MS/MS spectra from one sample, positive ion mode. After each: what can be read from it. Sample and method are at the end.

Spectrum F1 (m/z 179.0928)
68.0504,6 C4H6N+ | 95.0610,22 C5H7N2+ loss of C3H4N2O | 96.0561,5 C4H6N3+ loss of C4H5NO | 97.0400,5 C4H5N2O+ loss of C4H6N2 | 98.0842,3 | 110.0720,3 | 111.0559,3 | 120.0560,5 C6H6N3+ loss of C2H5NO | 137.0823,100 C6H9N4+ loss of C2H2O | 138.0662,5 C6H8N3O+ loss of C2H3N
138.1025,3 | 146.9627,3 | 161.0820,5 C8H9N4+ loss of H2O | 179.0928,21 precursor
ID: The ion is C8H11N4O+. Estimated probability 1.00. It comes off at 6.4 min.

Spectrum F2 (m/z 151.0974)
68.0503,16 C4H6N+ loss of C3H5N3 | 69.0456,11 C3H5N2+ loss of C4H6N2 | 83.0614,10 C4H7N2+ loss of C3H4N2 | 87.0044,14 | 89.0603,19 | 109.0644,11 C5H7N3+• | 109.0764,13 C6H9N2+ loss of CH2N2 | 110.0718,85 C5H8N3+ loss of C2H3N | 111.0796,100 | 113.9641,27
124.0872,19 C6H10N3+ loss of HCN | 131.9742,30 | 134.0715,11 C7H8N3+ loss of NH3 | 151.0978,99 precursor
ID: Tentative composition C7H11N4+. Estimated probability 0.88. It comes off at 6.4 min.

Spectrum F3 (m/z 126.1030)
58.0661,7 C3H8N+ loss of C3H4N2 | 59.0613,49 C2H7N2+ loss of C4H5N | 68.0504,43 C4H6N+ loss of C2H6N2 | 70.0660,12 C4H8N+ loss of C2H4N2 | 81.0454,4 C4H5N2+ loss of C2H7N | 82.0658,9 C5H8N+ loss of CH4N2 | 83.0612,11 C4H7N2+ loss of C2H5N | 84.0644,4 | 84.9603,5 | 85.0768,27 C4H9N2+ loss of C2H3N
86.0845,6 | 97.0767,7 C5H9N2+ loss of CH3N | 109.0765,29 C6H9N2+ loss of NH3 | 126.1029,100 precursor
ID: The ion is C6H12N3+. Estimated probability 1.00. It comes off at 6.5 min.

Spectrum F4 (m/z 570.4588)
87.0447,3 | 89.0604,100 C4H9O2+ | 107.0706,4 | 133.0862,47 C6H13O3+ | 177.1122,15 C8H17O4+ | 278.7595,2 | 327.1999,3 | 330.9511,2 | 354.3815,2 | 371.2279,49 C16H35O9+
549.4176,3 | 553.4318,2 | 570.4579,17 precursor
ID: C29H64NO9+; most likely C29H60O9 as [M+NH4]+. No structure assigned. Class: Organooxygen compounds. Estimated probability 0.95. It comes off at 6.5 min.
Chance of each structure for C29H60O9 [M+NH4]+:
- CCCCCCCCCCCC(C)OCCOCCOCCOCCOCCOCCOCCOCCO: 26%
- CCCCCCCCCCCCCOCCOCCOCCOCCOCCOCCOCCOCCO: 14%
- CCCCCCCCCCC(CC)OCCOCCOCCOCCOCCOCCOCCOCCO (in silico): 4%
- CCCCCCC(CCCCCC)OCCOCCOCCOCCOCCOCCOCCOCCO (in silico): 3%
- not listed: 53%

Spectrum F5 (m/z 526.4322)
71.0863,2 | 87.0447,4 | 89.0603,100 | 107.0706,4 C4H11O3+ | 133.0860,44 | 177.1124,9 | 283.1748,3 | 327.2010,57 C14H31O8+ | 509.4070,4 C27H57O8+ loss of NH3 | 526.4311,13 precursor
ID: C27H60NO8+; most likely C27H56O8 as [M+NH4]+. No structure assigned. Class: Organooxygen compounds. Estimated probability 0.99. It comes off at 6.5 min.
Chance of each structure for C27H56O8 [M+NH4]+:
- CCCCCCCCCCCCCOCCOCCOCCOCCOCCOCCOCCO: 19%
- CCCCCCCCCCCC(C)OCCOCCOCCOCCOCCOCCOCCO (in silico): 10%
- not listed: 71%

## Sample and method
Organism: Solanum tuberosum
Acquired on: Orbitrap
Material: tuber skin (periderm)
Extract: methanol with 1% acetic acid
